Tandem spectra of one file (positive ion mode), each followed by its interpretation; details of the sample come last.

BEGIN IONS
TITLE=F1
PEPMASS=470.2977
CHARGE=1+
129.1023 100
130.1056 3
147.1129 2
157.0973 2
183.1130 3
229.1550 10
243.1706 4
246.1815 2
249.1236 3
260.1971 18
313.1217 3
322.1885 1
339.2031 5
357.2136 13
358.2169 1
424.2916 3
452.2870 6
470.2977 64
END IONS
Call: Ion formula C22H40N5O6+; adduct and structure open. RT 2.5 min.
Peaks: 470.2977 C22H40N5O6+ (precursor); 452.2870 C22H38N5O5+ (loss of H2O); 357.2136 C16H29N4O5+; 339.2031 C16H27N4O4+; 260.1971 C12H26N3O3+; 229.1550 C11H21N2O3+

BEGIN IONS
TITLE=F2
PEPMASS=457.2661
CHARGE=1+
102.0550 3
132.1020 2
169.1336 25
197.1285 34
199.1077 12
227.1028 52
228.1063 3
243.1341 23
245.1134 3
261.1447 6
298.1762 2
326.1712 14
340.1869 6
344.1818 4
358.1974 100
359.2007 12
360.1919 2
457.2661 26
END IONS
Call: Likely formula C21H36N4O7 ([M+H]+, ion C21H37N4O7+). RT 2.5 min.
Peaks: 457.2661 C21H37N4O7+ (precursor); 358.1974 C16H28N3O6+ (loss of C5H9NO); 344.1818 C15H26N3O6+; 340.1869 C16H26N3O5+; 326.1712 C15H24N3O5+; 261.1447 C11H21N2O5+; 243.1341 C11H19N2O4+; 227.1028 C10H15N2O4+; 199.1077 C9H15N2O3+; 197.1285 C10H17N2O2+; 169.1336 C9H17N2O+

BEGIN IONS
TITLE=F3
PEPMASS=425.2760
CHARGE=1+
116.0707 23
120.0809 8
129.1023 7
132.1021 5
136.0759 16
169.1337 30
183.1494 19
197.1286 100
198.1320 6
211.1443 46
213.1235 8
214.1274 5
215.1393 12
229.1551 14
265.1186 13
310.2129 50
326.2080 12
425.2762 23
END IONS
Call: Likely formula C21H36N4O5 ([M+H]+, ion C21H37N4O5+). Likely class: Polypeptides. RT 2.6 min.
Peaks: 425.2762 C21H37N4O5+ (precursor); 326.2080 C16H28N3O4+ (loss of C5H9NO); 310.2129 C16H28N3O3+; 265.1186 C13H17N2O4+; 229.1551 C11H21N2O3+; 215.1393 C10H19N2O3+; 213.1235 C10H17N2O3+; 211.1443 C11H19N2O2+; 197.1286 C10H17N2O2+; 183.1494 C10H19N2O+; 169.1337 C9H17N2O+; 136.0759 C8H10NO+; 132.1021 C6H14NO2+; 116.0707 C5H10NO2+

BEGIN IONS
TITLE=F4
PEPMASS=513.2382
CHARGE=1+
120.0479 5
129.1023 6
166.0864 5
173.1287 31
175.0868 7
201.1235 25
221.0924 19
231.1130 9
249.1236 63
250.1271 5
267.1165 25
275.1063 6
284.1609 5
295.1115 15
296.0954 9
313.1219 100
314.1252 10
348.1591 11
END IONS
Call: Likely formula C23H36N4O7S ([M+H]+, ion C23H37N4O7S+). Likely class: Carboxylic acids and derivatives. RT 2.6 min.
Peaks: 313.1219 C14H21N2O4S+; 296.0954 C14H18NO4S+; 295.1115 C14H19N2O3S+; 284.1609 C13H22N3O4+; 249.1236 C13H17N2O3+; 231.1130 C13H15N2O2+; 221.0924 C11H13N2O3+; 201.1235 C9H17N2O3+; 175.0868 C10H11N2O+; 173.1287 C8H17N2O2+; 166.0864 C9H12NO2+; 120.0479 C4H10NOS+

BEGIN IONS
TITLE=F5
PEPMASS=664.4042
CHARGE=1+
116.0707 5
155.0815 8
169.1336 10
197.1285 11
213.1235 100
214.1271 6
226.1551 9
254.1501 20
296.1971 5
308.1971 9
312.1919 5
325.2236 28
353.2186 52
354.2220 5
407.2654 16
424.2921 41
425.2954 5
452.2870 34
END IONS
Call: Likely formula C32H53N7O8 ([M+H]+, ion C32H54N7O8+). Likely class: Polypeptides. RT 2.6 min.
Peaks: 452.2870 C22H38N5O5+; 312.1919 C15H26N3O4+; 308.1971 C16H26N3O3+; 296.1971 C15H26N3O3+; 254.1501 C12H20N3O3+; 226.1551 C11H20N3O2+; 213.1235 C10H17N2O3+; 197.1285 C10H17N2O2+; 169.1336 C9H17N2O+; 155.0815 C7H11N2O2+; 116.0707 C5H10NO2+

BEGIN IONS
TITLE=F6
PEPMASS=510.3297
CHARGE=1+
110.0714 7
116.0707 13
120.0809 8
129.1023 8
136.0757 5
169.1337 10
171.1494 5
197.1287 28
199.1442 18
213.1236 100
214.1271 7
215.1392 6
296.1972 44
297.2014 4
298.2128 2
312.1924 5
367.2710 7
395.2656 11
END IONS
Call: Likely formula C25H43N5O6 ([M+H]+, ion C25H44N5O6+). Likely class: Polypeptides. RT 2.6 min.
Structure candidates for C25H43N5O6 [M+H]+, most likely first: CC(C)C(N)C(=O)NC(C(=O)NC(C(=O)N1CCCC1C(=O)N1CCCC1C(=O)O)C(C)C)C(C)C 0.49; CC(C)C(N)C(=O)NC(C(=O)N1CCCC1C(=O)NC(C(=O)N1CCCC1C(=O)O)C(C)C)C(C)C 0.03; something else 0.48
Peaks: 395.2656 C20H35N4O4+; 367.2710 C19H35N4O3+; 312.1924 C15H26N3O4+; 296.1972 C15H26N3O3+; 215.1392 C10H19N2O3+; 213.1236 C10H17N2O3+; 199.1442 C10H19N2O2+; 197.1287 C10H17N2O2+; 171.1494 C9H19N2O+; 169.1337 C9H17N2O+; 136.0757 C8H10NO+; 116.0707 C5H10NO2+; 110.0714 C5H8N3+

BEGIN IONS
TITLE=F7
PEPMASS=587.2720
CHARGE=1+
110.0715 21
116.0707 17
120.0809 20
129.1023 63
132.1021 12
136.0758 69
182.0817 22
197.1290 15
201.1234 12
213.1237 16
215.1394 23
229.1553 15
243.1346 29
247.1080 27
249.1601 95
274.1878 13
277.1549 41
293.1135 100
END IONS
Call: Likely formula C29H38N4O9 ([M+H]+, ion C29H39N4O9+). Likely class: Polypeptides. RT 2.6 min.
Peaks: 293.1135 C14H17N2O5+; 277.1549 C15H21N2O3+; 249.1601 C14H21N2O2+; 247.1080 C13H15N2O3+; 243.1346 C11H19N2O4+; 229.1553 C11H21N2O3+; 215.1394 C10H19N2O3+; 213.1237 C10H17N2O3+; 201.1234 C9H17N2O3+; 197.1290 C10H17N2O2+; 182.0817 C9H12NO3+; 136.0758 C8H10NO+; 132.1021 C6H14NO2+; 116.0707 C5H10NO2+; 110.0715 C5H8N3+

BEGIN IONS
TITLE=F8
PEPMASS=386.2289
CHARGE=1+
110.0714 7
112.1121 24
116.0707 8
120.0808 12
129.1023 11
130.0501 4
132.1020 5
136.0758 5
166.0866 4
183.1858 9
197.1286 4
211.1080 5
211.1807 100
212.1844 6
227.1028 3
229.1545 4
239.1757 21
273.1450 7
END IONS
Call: Formula C18H31N3O6 ([M+H]+), rings plus double bonds: 5. No structure assigned. RT 2.6 min.
Peaks: 273.1450 C12H21N2O5+; 239.1757 C13H23N2O2+; 211.1807 C12H23N2O+; 211.1080 C10H15N2O3+; 183.1858 C11H23N2+; 136.0758 C8H10NO+; 132.1020 C6H14NO2+; 116.0707 C5H10NO2+; 112.1121 C7H14N+; 110.0714 C5H8N3+

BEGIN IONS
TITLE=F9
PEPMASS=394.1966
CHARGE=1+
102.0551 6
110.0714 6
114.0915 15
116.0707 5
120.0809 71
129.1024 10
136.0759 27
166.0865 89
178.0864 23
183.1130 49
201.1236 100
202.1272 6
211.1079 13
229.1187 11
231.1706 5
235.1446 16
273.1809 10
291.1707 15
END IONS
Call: Likely formula C19H27N3O6 ([M+H]+, ion C19H28N3O6+). Likely class: Polypeptides. RT 2.6 min.
Peaks: 291.1707 C16H23N2O3+; 273.1809 C13H25N2O4+; 235.1446 C13H19N2O2+; 231.1706 C11H23N2O3+; 229.1187 C10H17N2O4+; 211.1079 C10H15N2O3+; 201.1236 C9H17N2O3+; 183.1130 C9H15N2O2+; 178.0864 C10H12NO2+; 166.0865 C9H12NO2+; 136.0759 C8H10NO+; 116.0707 C5H10NO2+; 114.0915 C6H12NO+; 110.0714 C5H8N3+; 102.0551 C4H8NO2+

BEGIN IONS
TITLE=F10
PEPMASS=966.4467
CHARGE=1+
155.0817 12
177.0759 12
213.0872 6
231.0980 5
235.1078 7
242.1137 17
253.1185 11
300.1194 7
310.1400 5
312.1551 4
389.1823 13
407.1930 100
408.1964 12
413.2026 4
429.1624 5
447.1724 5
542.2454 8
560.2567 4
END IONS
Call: Not annotated. RT 2.6 min.

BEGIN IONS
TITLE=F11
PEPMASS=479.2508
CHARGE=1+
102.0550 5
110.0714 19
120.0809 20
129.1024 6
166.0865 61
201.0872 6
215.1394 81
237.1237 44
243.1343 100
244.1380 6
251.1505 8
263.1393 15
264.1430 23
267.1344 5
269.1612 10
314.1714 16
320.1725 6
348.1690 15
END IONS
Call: Likely formula C23H34N4O7 ([M+H]+, ion C23H35N4O7+). RT 2.7 min.
Peaks: 348.1690 C18H24N2O5+•; 314.1714 C14H24N3O5+; 269.1612 C12H21N4O3+; 267.1344 C13H19N2O4+; 263.1393 C14H19N2O3+; 251.1505 C12H19N4O2+; 243.1343 C11H19N2O4+; 237.1237 C12H17N2O3+; 215.1394 C10H19N2O3+; 201.0872 C8H13N2O4+; 166.0865 C9H12NO2+; 110.0714 C5H8N3+; 102.0550 C4H8NO2+

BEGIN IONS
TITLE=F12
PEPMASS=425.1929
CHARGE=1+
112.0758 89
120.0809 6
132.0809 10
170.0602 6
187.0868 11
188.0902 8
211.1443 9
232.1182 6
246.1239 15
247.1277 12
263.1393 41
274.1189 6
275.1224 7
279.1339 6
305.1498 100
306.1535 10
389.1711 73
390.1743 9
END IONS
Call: Likely formula C20H28N2O8 ([M+H]+, ion C20H29N2O8+). Likely class: Carboxylic acids and derivatives. RT 2.7 min.
Peaks: 389.1711 C20H25N2O6+ (loss of 2 H2O); 305.1498 C16H21N2O4+; 279.1339 C14H19N2O4+; 263.1393 C14H19N2O3+; 232.1182 C10H18NO5+; 211.1443 C11H19N2O2+; 187.0868 C11H11N2O+; 170.0602 C11H8NO+; 132.0809 C9H10N+; 112.0758 C6H10NO+

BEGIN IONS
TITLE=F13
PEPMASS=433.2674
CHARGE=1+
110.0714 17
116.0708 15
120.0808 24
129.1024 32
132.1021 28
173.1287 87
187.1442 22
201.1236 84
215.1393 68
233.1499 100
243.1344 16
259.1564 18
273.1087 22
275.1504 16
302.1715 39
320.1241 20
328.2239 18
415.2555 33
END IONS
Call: Likely formula C19H36N4O7 ([M+H]+, ion C19H37N4O7+). RT 2.7 min.
Peaks: 415.2555 C19H35N4O6+ (loss of H2O); 328.2239 C16H30N3O4+; 302.1715 C13H24N3O5+; 273.1087 C11H17N2O6+; 259.1564 C16H21NO2+•; 243.1344 C11H19N2O4+; 233.1499 C10H21N2O4+; 215.1393 C10H19N2O3+; 201.1236 C9H17N2O3+; 187.1442 C9H19N2O2+; 173.1287 C8H17N2O2+; 132.1021 C6H14NO2+; 116.0708 C5H10NO2+; 110.0714 C5H8N3+

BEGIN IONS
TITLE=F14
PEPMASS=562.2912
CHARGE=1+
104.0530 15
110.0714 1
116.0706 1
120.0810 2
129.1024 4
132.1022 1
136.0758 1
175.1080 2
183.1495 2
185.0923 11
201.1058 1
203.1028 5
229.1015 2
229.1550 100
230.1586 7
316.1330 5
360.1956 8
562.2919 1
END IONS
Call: Likely formula C24H43N5O8S ([M+H]+, ion C24H44N5O8S+). RT 2.7 min.
Peaks: 562.2919 C24H44N5O8S+ (precursor); 360.1956 C16H30N3O4S+; 316.1330 C13H22N3O4S+; 229.1550 C11H21N2O3+; 203.1028 C8H15N2O4+; 185.0923 C8H13N2O3+; 104.0530 C4H10NS+

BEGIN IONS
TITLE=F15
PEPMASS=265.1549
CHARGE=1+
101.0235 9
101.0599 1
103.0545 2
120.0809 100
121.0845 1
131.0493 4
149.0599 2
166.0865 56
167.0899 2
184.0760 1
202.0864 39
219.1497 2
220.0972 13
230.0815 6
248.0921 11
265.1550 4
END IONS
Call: Ion formula C14H21N2O3+; adduct and structure open. Likely class: Carboxylic acids and derivatives. May be an in-source fragment. RT 2.7 min.
Peaks: 265.1550 C14H21N2O3+ (precursor); 220.0972 C12H14NO3+ (loss of C2H7N); 202.0864 C12H12NO2+ (loss of C2H9NO); 166.0865 C9H12NO2+ (loss of C5H9NO); 101.0235 C4H5O3+

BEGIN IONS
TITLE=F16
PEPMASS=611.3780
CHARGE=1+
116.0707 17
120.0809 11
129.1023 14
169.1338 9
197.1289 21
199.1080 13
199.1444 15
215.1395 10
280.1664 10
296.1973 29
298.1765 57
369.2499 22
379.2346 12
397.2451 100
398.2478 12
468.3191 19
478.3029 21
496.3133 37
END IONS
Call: Likely formula C29H50N6O8 ([M+H]+, ion C29H51N6O8+). Likely class: Polypeptides. RT 2.7 min.
Structure candidates for C29H50N6O8 [M+H]+, most likely first: CC(C)C(NC(=O)C(NC(=O)C1CCCN1C(=O)C(N)C(C)O)C(C)C)C(=O)NC(C(=O)N1CCCC1C(=O)O)C(C)C (in silico) 0.19; something else 0.81
Peaks: 496.3133 C24H42N5O6+; 478.3029 C24H40N5O5+; 468.3191 C23H42N5O5+; 397.2451 C19H33N4O5+; 379.2346 C19H31N4O4+; 298.1765 C14H24N3O4+; 296.1973 C15H26N3O3+; 280.1664 C14H22N3O3+; 215.1395 C10H19N2O3+; 199.1444 C10H19N2O2+; 199.1080 C9H15N2O3+; 197.1289 C10H17N2O2+; 169.1338 C9H17N2O+; 116.0707 C5H10NO2+

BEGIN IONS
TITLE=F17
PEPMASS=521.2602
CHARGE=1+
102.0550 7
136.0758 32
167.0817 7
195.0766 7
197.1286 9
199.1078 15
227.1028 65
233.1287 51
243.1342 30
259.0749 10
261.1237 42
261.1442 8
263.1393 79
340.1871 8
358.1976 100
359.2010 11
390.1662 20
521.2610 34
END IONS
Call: Likely formula C25H36N4O8 ([M+H]+, ion C25H37N4O8+). RT 2.8 min.
Peaks: 521.2610 C25H37N4O8+ (precursor); 390.1662 C19H24N3O6+; 358.1976 C16H28N3O6+; 340.1871 C16H26N3O5+; 263.1393 C14H19N2O3+; 261.1442 C11H21N2O5+; 261.1237 C14H17N2O3+; 259.0749 C18H11O2+; 243.1342 C11H19N2O4+; 233.1287 C13H17N2O2+; 227.1028 C10H15N2O4+; 199.1078 C9H15N2O3+; 197.1286 C10H17N2O2+; 195.0766 C9H11N2O3+; 167.0817 C8H11N2O2+; 136.0758 C8H10NO+; 102.0550 C4H8NO2+

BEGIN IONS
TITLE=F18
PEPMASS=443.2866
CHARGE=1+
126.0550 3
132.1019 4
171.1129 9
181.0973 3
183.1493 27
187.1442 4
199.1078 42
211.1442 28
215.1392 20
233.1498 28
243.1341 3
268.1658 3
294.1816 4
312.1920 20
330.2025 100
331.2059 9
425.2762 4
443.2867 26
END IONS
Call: Likely formula C21H38N4O6 ([M+H]+, ion C21H39N4O6+). Likely class: Polypeptides. RT 2.8 min.
Peaks: 443.2867 C21H39N4O6+ (precursor); 425.2762 C21H37N4O5+ (loss of H2O); 330.2025 C15H28N3O5+; 312.1920 C15H26N3O4+; 233.1498 C10H21N2O4+; 215.1392 C10H19N2O3+; 211.1442 C11H19N2O2+; 199.1078 C9H15N2O3+; 187.1442 C9H19N2O2+; 183.1493 C10H19N2O+; 171.1129 C8H15N2O2+; 132.1019 C6H14NO2+

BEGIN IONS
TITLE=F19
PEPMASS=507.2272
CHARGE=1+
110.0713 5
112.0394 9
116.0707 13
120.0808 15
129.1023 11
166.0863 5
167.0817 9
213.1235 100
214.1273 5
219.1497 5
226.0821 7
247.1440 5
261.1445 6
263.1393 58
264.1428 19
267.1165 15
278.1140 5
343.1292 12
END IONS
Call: Likely formula C24H34N4O6S ([M+H]+, ion C24H35N4O6S+). Likely class: Polypeptides. RT 2.8 min.
Peaks: 343.1292 C18H19N2O5+; 278.1140 C13H16N3O4+; 263.1393 C14H19N2O3+; 261.1445 C11H21N2O5+; 247.1440 C14H19N2O2+; 226.0821 C9H12N3O4+; 219.1497 C13H19N2O+; 213.1235 C10H17N2O3+; 167.0817 C8H11N2O2+; 166.0863 C9H12NO2+; 116.0707 C5H10NO2+; 112.0394 C5H6NO2+; 110.0713 C5H8N3+

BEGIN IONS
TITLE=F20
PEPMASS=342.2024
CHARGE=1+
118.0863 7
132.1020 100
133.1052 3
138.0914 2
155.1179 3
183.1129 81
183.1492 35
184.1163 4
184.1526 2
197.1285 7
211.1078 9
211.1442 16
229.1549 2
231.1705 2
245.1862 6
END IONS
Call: Likely formula C16H27N3O5 ([M+H]+, ion C16H28N3O5+). RT 2.8 min.
Peaks: 245.1862 C12H25N2O3+ (loss of C4H3NO2); 211.1442 C11H19N2O2+; 211.1078 C10H15N2O3+; 197.1285 C10H17N2O2+; 183.1492 C10H19N2O+; 183.1129 C9H15N2O2+; 132.1020 C6H14NO2+; 118.0863 C5H12NO2+

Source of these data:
Sample origin: Mycobacterium sp. YR708
Instrument: Q Exactive
Study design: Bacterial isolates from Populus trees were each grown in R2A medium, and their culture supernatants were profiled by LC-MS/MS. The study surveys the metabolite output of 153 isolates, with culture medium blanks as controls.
Material: culture supernatant
Extract: methanol-water (1:1)
Strain: Mycobacterium sp. YR708
Medium: R2A
Method: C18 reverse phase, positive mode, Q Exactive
Project: Populus trees 153 microbial isolates
Keywords: Populus tree, Plant-microbiome
Repository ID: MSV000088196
